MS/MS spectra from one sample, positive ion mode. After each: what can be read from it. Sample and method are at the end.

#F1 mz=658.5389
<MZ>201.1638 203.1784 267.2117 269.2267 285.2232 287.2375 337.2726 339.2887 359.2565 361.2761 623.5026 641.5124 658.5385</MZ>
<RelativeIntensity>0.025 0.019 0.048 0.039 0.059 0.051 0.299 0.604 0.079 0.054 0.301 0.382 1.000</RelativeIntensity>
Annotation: [M+NH4]+ of DG 38:6, C41H68O5 (rule-based lipid annotation). Only the total of carbons and double bonds is known. RT 7.2 min.
Assigned peaks: 658.5385 = C41H72NO5+ precursor | 641.5124 = C41H69O5+ | 623.5026 = C41H67O4+ | 359.2565 = C23H35O3+ | 339.2887 = C21H39O3+ | 337.2726 = C21H37O3+ | 287.2375 = C20H31O+ | 285.2232 = C20H29O+ | 269.2267 = C20H29+ | 267.2117 = C20H27+ | 201.1638 = C15H21+

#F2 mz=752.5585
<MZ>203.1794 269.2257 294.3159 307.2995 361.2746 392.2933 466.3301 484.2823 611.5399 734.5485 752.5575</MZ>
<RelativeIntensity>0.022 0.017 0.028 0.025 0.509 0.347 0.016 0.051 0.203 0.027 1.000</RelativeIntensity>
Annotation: [M+H]+ of PE O-38:5, C43H78NO7P. RT 7.3 min.
Assigned peaks: 752.5575 = C43H79NO7P+ precursor | 734.5485 = C43H77NO6P+ | 611.5399 = C41H71O3+ | 484.2823 = C25H43NO6P+ | 361.2746 = C23H37O3+ | 307.2995 = C21H39O+ | 294.3159 = C20H40N+ | 203.1794 = C15H23+

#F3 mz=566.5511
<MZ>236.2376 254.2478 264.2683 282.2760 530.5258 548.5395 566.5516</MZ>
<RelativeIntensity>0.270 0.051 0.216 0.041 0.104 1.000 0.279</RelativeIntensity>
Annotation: Likely formula C36H71NO3 ([M+H]+, ion C36H72NO3+). Class: Sphingolipids. RT 7.4 min.
Assigned peaks: 566.5516 = C36H72NO3+ precursor | 548.5395 = C36H70NO2+ | 264.2683 = C18H34N+ | 254.2478 = C16H32NO+ | 236.2376 = C16H30N+

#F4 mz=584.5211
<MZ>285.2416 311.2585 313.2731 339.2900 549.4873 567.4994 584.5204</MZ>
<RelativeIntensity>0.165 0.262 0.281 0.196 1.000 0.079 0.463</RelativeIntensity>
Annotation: DG 32:1, C35H66O5, [M+NH4]+; diacylglycerol by its class-specific fragments. Sum composition; the individual chains are not resolved. RT 7.4 min.
Assigned peaks: 584.5204 = C35H70NO5+ precursor | 567.4994 = C35H67O5+ | 549.4873 = C35H65O4+ | 339.2900 = C21H39O3+ | 313.2731 = C19H37O3+ | 311.2585 = C19H35O3+ | 285.2416 = C17H33O3+

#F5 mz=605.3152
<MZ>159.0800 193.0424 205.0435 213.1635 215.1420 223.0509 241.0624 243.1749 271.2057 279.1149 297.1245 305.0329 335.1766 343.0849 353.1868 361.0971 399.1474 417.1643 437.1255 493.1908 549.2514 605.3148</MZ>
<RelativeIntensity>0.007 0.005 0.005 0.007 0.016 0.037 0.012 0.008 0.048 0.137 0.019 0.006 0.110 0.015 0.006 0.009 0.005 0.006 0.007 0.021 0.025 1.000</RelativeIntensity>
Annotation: [M+H]+ of C33H50O6P2. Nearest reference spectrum Bis (2,4-di-tert-butylphenyl) pentaerythritol diphosphite, CC(C)(C)c1cc(C(C)(C)C)ccc1OP1OCC2(COP(Oc3ccc(C(C)(C)C)cc3C(C)(C)C)OC2)CO1; the fit is partial, so an isomer is as likely. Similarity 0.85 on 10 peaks. RT 7.5 min.
Assigned peaks: 605.3148 = C33H51O6P2+ precursor | 279.1149 = C15H20O3P+ | 271.2057 = C19H27O+ | 243.1749 = C17H23O+ | 215.1420 = C15H19O+ | 213.1635 = C16H21+ | 159.0800 = C11H11O+

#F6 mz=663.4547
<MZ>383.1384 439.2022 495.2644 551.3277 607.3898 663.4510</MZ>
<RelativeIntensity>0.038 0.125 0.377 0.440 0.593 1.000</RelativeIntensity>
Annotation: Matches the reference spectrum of Tris(2,4-di-tert-butylphenyl)phosphate. Formula C42H63O4P, ion [M+H]+, structure CC(C)(C)c1ccc(OP(=O)(Oc2ccc(C(C)(C)C)cc2C(C)(C)C)Oc2ccc(C(C)(C)C)cc2C(C)(C)C)c(C(C)(C)C)c1. (Organic acids and derivatives / Organic phosphoric acids and derivatives). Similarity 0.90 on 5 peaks. RT 7.6 min.
Assigned peaks: 663.4510 = C42H64O4P+ precursor | 607.3898 = C38H56O4P+ | 551.3277 = C34H48O4P+ | 495.2644 = C30H40O4P+ | 439.2022 = C26H32O4P+

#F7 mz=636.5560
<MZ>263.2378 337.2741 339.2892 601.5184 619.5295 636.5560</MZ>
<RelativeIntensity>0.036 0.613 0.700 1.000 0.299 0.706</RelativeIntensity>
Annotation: Lipid: DG 18:1_18:2 (C39H70O5, [M+NH4]+). Double-bond positions are not determined. RT 7.6 min.
Assigned peaks: 636.5560 = C39H74NO5+ precursor | 619.5295 = C39H71O5+ | 601.5184 = C39H69O4+ | 339.2892 = C21H39O3+ | 337.2741 = C21H37O3+

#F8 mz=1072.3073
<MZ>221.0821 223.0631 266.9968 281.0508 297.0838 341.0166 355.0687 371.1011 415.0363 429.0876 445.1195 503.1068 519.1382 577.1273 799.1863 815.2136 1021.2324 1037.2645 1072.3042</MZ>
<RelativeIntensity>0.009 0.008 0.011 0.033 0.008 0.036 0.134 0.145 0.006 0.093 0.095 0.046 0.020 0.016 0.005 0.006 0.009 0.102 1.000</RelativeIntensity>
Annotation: Unassigned. RT 7.6 min.

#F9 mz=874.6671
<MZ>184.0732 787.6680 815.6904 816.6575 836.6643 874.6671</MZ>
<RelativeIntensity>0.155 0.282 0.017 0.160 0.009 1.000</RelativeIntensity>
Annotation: Level 3: PC O-44:7 | C52H92NO7P | [M+H]+. RT 7.7 min.
Assigned peaks: 874.6671 = C52H93NO7P+ precursor | 184.0732 = C5H15NO4P+

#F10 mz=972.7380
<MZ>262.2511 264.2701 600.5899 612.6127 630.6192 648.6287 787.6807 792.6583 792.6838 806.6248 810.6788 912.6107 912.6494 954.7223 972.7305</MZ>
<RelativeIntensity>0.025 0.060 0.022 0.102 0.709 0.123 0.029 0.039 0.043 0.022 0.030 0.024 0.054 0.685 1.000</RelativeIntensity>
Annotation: Level 3: C54H101NO13 | [M+H]+ | Hex2Cer 42:2;O2 or isomer. Sum composition; the individual chains are not resolved. (dihexosylceramide). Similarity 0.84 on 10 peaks. RT 7.7 min.
Assigned peaks: 972.7305 = C54H102NO13+ precursor | 954.7223 = C54H100NO12+ | 810.6788 = C48H92NO8+ | 792.6583 = C44H90NO10+ | 648.6287 = C42H82NO3+ | 630.6192 = C42H80NO2+ | 264.2701 = C18H34N+

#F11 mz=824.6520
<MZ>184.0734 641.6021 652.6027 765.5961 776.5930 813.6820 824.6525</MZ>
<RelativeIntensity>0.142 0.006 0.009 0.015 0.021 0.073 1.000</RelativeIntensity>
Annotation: Lipid: PC O-40:4 (C48H90NO7P, [M+H]+). RT 7.8 min.
Assigned peaks: 824.6525 = C48H91NO7P+ precursor | 776.5930 = C46H83NO6P+ | 652.6027 = C44H78NO2+ | 184.0734 = C5H15NO4P+

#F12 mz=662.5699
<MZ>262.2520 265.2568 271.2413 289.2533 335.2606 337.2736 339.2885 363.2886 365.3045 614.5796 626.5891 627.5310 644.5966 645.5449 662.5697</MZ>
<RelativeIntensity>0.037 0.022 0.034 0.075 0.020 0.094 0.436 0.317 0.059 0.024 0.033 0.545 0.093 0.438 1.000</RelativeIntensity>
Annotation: Level 3: DG 18:1_20:3 | C41H72O5 | [M+NH4]+. Chain lengths come from the fragments; sn-positions and double-bond positions are open. RT 7.8 min.
Assigned peaks: 662.5697 = C41H76NO5+ precursor | 645.5449 = C41H73O5+ | 365.3045 = C23H41O3+ | 363.2886 = C23H39O3+ | 339.2885 = C21H39O3+ | 337.2736 = C21H37O3+ | 289.2533 = C20H33O+ | 271.2413 = C20H31+ | 262.2520 = C18H32N+

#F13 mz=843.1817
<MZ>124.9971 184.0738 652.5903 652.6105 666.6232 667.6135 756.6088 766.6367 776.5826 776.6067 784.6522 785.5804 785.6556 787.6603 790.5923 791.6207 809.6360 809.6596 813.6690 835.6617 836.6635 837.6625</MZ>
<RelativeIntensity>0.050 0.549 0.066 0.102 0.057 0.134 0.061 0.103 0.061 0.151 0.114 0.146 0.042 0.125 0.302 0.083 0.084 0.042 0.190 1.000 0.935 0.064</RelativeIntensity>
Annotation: Unassigned. RT 7.8 min.

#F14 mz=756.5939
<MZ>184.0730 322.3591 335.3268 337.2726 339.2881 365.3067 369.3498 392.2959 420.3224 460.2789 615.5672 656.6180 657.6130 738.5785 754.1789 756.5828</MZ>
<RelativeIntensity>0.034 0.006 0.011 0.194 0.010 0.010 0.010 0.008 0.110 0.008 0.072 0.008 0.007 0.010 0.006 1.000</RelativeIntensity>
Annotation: The ion is C43H83NO7P+. Class: Glycerophospholipids. RT 7.9 min.
Assigned peaks: 756.5828 = C43H83NO7P+ precursor | 738.5785 = C43H81NO6P+ | 420.3224 = C22H47NO4P+ | 369.3498 = C27H45+ | 365.3067 = C23H41O3+ | 339.2881 = C21H39O3+ | 337.2726 = C21H37O3+ | 184.0730 = C5H15NO4P+

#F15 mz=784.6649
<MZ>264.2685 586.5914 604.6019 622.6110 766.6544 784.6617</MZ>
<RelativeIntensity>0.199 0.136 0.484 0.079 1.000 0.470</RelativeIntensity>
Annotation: Likely formula C46H89NO8 ([M+H]+, ion C46H90NO8+). Class: Sphingolipids. RT 7.9 min.
Assigned peaks: 784.6617 = C46H90NO8+ precursor | 766.6544 = C46H88NO7+ | 622.6110 = C40H80NO3+ | 604.6019 = C40H78NO2+ | 586.5914 = C40H76NO+ | 264.2685 = C18H34N+

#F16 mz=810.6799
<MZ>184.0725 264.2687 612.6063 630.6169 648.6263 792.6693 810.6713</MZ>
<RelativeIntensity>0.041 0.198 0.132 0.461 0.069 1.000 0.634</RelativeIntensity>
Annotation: Level 3: C48H91NO8 | [M+H]+ | HexCer 18:1;O2/24:1 or isomer. Double-bond positions are not determined. (hexosylceramide). RT 7.9 min.
Assigned peaks: 792.6693 = C48H90NO7+ | 630.6169 = C42H80NO2+ | 612.6063 = C42H78NO+ | 264.2687 = C18H34N+

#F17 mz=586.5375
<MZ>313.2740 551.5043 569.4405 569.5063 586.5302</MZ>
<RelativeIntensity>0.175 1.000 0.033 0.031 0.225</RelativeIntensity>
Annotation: Likely formula C35H68O5 ([M+NH4]+, ion C35H72NO5+). Class: Glycerolipids. RT 7.9 min.
Assigned peaks: 551.5043 = C35H67O4+ | 313.2740 = C19H37O3+

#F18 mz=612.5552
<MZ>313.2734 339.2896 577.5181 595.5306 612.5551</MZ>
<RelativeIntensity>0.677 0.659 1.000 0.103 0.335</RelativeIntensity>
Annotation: DG 16:0_18:1, C37H70O5, [M+NH4]+; diacylglycerol by its class-specific fragments. RT 7.9 min.
Assigned peaks: 612.5551 = C37H74NO5+ precursor | 595.5306 = C37H71O5+ | 577.5181 = C37H69O4+ | 339.2896 = C21H39O3+ | 313.2734 = C19H37O3+

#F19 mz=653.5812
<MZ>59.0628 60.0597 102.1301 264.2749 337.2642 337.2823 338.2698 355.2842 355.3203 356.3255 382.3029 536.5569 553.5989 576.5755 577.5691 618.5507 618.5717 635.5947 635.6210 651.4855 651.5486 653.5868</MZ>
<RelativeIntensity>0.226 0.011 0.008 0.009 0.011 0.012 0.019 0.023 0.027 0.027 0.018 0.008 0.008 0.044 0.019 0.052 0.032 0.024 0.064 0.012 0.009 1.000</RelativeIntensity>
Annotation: Unknown. RT 7.9 min.

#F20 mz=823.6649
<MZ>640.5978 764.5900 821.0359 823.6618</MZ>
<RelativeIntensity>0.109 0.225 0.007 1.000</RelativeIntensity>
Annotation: Likely formula C46H93N2O6P ([M+Na]+, ion C46H93N2NaO6P+). Class: Sphingolipids. RT 7.9 min.
Assigned peaks: 823.6618 = C46H93N2NaO6P+ precursor | 764.5900 = C43H84NNaO6P+

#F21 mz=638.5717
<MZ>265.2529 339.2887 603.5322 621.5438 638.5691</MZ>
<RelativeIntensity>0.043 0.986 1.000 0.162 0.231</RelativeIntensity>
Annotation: Lipid: DG 18:1_18:1 (C39H72O5, [M+NH4]+). RT 8.0 min.
Assigned peaks: 638.5691 = C39H76NO5+ precursor | 621.5438 = C39H73O5+ | 603.5322 = C39H71O4+ | 339.2887 = C21H39O3+ | 265.2529 = C18H33O+

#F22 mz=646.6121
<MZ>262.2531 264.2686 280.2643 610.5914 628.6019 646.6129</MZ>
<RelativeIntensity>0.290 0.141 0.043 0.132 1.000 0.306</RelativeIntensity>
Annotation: The ion is C42H80NO3+. Class: Sphingolipids. RT 8.1 min.
Assigned peaks: 646.6129 = C42H80NO3+ precursor | 628.6019 = C42H78NO2+ | 610.5914 = C42H76NO+ | 280.2643 = C18H34NO+ | 264.2686 = C18H34N+ | 262.2531 = C18H32N+

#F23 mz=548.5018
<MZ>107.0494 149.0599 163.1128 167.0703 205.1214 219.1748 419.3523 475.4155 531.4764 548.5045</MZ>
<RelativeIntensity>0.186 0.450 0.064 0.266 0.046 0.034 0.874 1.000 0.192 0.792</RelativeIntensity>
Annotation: The ion is C35H66NO3+. Class: Fatty Acyls. RT 8.1 min.
Assigned peaks: 548.5045 = C35H66NO3+ precursor | 531.4764 = C35H63O3+ | 475.4155 = C31H55O3+ | 419.3523 = C27H47O3+ | 205.1214 = C13H17O2+ | 167.0703 = C9H11O3+ | 163.1128 = C11H15O+ | 149.0599 = C9H9O2+ | 107.0494 = C7H7O+

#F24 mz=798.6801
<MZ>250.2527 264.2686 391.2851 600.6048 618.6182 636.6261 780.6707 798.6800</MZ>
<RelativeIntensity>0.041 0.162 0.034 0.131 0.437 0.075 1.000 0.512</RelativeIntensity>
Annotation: Likely formula C47H91NO8 ([M+H]+, ion C47H92NO8+). Class: Sphingolipids. RT 8.1 min.
Assigned peaks: 798.6800 = C47H92NO8+ precursor | 780.6707 = C47H90NO7+ | 636.6261 = C41H82NO3+ | 618.6182 = C41H80NO2+ | 264.2686 = C18H34N+ | 250.2527 = C17H32N+

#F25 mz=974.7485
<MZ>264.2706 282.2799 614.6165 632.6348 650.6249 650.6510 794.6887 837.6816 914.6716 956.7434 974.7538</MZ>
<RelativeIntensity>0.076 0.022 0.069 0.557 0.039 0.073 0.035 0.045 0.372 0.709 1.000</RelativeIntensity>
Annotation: Likely formula C54H103NO13 ([M+H]+, ion C54H104NO13+). Class: Sphingolipids. RT 8.1 min.
Assigned peaks: 974.7538 = C54H104NO13+ precursor | 956.7434 = C54H102NO12+ | 914.6716 = C51H94O13+• | 837.6816 = C50H93O9+ | 794.6887 = C48H92NO7+ | 632.6348 = C42H82NO2+

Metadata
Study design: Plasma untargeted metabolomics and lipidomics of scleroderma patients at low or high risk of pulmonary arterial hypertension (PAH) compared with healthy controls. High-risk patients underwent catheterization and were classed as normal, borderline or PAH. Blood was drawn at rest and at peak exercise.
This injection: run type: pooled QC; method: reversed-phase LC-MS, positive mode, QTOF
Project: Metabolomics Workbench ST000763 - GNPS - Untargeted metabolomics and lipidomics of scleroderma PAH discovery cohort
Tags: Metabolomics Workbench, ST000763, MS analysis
